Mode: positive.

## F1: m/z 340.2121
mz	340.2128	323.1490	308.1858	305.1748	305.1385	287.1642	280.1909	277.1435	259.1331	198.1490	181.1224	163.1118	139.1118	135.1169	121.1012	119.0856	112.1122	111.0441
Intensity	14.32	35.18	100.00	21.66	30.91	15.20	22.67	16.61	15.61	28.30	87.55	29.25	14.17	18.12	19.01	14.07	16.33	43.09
annotation	C18H30NO5+ precursor	-	C17H26NO4+ (CH4O lost)	C18H25O4+ (H2O + NH3 lost)	-	C18H23O3+ (2 H2O + NH3 lost)	C16H26NO3+ (C2H4O2 lost)	C16H21O4+ (C2H9NO lost)	C16H19O3+ (C2H11NO2 lost)	C11H20NO2+ (C7H10O3 lost)	C11H17O2+ (C7H13NO3 lost)	C11H15O+ (C7H15NO4 lost)	C9H15O+	C10H15+	C9H13+	C9H11+	C7H14N+	C6H7O2+
Annotation: Composition C18H30NO5+; not identified further. RT 398 s.

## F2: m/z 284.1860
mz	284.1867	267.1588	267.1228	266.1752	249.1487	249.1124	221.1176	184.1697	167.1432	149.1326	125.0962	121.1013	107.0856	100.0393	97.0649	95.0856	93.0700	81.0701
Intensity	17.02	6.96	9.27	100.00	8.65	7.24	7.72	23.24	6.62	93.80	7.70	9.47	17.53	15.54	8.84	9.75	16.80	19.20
annotation	C15H26NO4+ precursor	C15H23O4+ (NH3 lost)	-	C15H24NO3+ (H2O lost)	C15H21O3+ (H2O + NH3 lost)	-	C13H17O3+ (C2H9NO lost)	C11H22NO+ (C4H4O3 lost)	C11H19O+ (C4H7NO3 lost)	C11H17+ (C4H9NO4 lost)	C8H13O+ (C7H13NO3 lost)	C9H13+ (C6H13NO4 lost)	C8H11+ (C7H15NO4 lost)	C4H6NO2+ (C11H20O2 lost)	C6H9O+ (C9H17NO3 lost)	C7H11+ (C8H15NO4 lost)	C7H9+ (C8H17NO4 lost)	C6H9+
Annotation: Composition C15H26NO4+; not identified further. RT 392 s.

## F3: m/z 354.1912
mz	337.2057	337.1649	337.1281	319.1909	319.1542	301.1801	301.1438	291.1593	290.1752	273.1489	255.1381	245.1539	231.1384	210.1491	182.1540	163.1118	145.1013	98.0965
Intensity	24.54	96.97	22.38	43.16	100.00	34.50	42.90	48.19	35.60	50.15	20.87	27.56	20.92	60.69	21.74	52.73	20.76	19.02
annotation	-	C18H25O6+ (NH3 lost)	-	-	C18H23O5+ (H2O + NH3 lost)	-	C18H21O4+ (2 H2O + NH3 lost)	C17H23O4+ (CH5NO2 lost)	C17H24NO3+ (CH2O2 + H2O lost)	C17H21O3+ (CH7NO3 lost)	C17H19O2+ (CH9NO4 lost)	C16H21O2+ (C2H7NO4 lost)	C15H19O2+ (C3H9NO4 lost)	C12H20NO2+ (C6H8O4 lost)	C11H20NO+ (C7H8O5 lost)	C11H15O+ (C7H13NO5 lost)	C11H13+	-
Annotation: Composition C18H28NO6+; not identified further. RT 398 s.

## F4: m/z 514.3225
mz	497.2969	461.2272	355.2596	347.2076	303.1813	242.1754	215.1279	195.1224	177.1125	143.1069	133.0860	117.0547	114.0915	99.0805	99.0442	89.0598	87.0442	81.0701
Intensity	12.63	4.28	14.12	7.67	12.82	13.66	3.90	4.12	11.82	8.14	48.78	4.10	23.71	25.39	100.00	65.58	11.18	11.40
annotation	C23H45O11+ (NH3 lost)	-	-	-	-	C13H24NO3+	-	C8H19O5+	C8H17O4+	C8H15O2+	C6H13O3+	C5H9O3+	-	C6H11O+	C5H7O2+	C4H9O2+	C4H7O2+	C6H9+
Annotation: Composition C23H48NO11+; not identified further. RT 394 s.

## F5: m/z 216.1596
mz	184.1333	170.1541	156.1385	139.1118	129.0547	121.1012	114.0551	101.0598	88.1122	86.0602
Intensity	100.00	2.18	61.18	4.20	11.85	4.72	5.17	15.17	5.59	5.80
annotation	C10H18NO2+ (CH4O lost)	-	C9H18NO+ (C2H4O2 lost)	C9H15O+ (C2H7NO2 lost)	C6H9O3+ (C5H13N lost)	C9H13+ (C2H9NO3 lost)	C5H8NO2+ (C6H14O lost)	C5H9O2+ (C6H13NO lost)	C5H14N+ (C6H8O3 lost)	C4H8NO+ (C7H14O2 lost)
Annotation: Likely formula C11H21NO3 ([M+H]+, ion C11H22NO3+). Class: Fatty Acyls. RT 398 s.

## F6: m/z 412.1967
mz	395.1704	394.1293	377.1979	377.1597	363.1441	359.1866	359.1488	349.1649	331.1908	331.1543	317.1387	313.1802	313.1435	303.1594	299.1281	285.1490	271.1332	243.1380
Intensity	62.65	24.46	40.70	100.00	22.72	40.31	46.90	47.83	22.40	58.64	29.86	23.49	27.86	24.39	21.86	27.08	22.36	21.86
annotation	C20H27O8+ (NH3 lost)	-	-	C20H25O7+ (H2O + NH3 lost)	C19H23O7+ (CH7NO lost)	-	C20H23O6+ (2 H2O + NH3 lost)	C19H25O6+ (CH5NO2 lost)	-	C19H23O5+ (CH7NO3 lost)	C18H21O5+ (C2H9NO3 lost)	-	C19H21O4+ (CH9NO4 lost)	C18H23O4+ (C2H7NO4 lost)	C18H19O4+ (C2H11NO4 lost)	C18H21O3+ (C2H9NO5 lost)	C17H19O3+ (C3H11NO5 lost)	C16H19O2+ (C4H11NO6 lost)
Annotation: Likely formula C20H26O8 ([M+NH4]+, ion C20H30NO8+). RT 397 s.

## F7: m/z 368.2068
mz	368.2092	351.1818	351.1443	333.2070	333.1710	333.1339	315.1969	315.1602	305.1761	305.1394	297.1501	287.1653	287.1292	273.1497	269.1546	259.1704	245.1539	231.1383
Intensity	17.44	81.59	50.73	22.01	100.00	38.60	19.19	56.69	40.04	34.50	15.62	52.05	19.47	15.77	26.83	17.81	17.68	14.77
annotation	C19H30NO6+ precursor	-	-	-	C19H25O5+ (H2O + NH3 lost)	-	-	C19H23O4+ (2 H2O + NH3 lost)	-	C17H21O5+ (C2H9NO lost)	-	C18H23O3+ (CH7NO3 lost)	-	C17H21O3+ (C2H9NO3 lost)	C18H21O2+ (CH9NO4 lost)	C17H23O2+ (C2H7NO4 lost)	C16H21O2+ (C3H9NO4 lost)	C15H19O2+ (C4H11NO4 lost)
Annotation: Likely formula C19H26O6 ([M+NH4]+, ion C19H30NO6+). RT 399 s.

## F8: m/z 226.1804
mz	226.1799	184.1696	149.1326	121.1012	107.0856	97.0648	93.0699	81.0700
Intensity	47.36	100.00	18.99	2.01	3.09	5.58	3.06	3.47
annotation	C13H24NO2+ precursor	C11H22NO+ (C2H2O lost)	C11H17+ (C2H7NO2 lost)	-	-	C6H9O+ (C7H15NO lost)	-	-
Annotation: Composition C13H24NO2+; not identified further. RT 397 s.

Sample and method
Source given for the study: environmental samples
MS platform: Q Exactive
Study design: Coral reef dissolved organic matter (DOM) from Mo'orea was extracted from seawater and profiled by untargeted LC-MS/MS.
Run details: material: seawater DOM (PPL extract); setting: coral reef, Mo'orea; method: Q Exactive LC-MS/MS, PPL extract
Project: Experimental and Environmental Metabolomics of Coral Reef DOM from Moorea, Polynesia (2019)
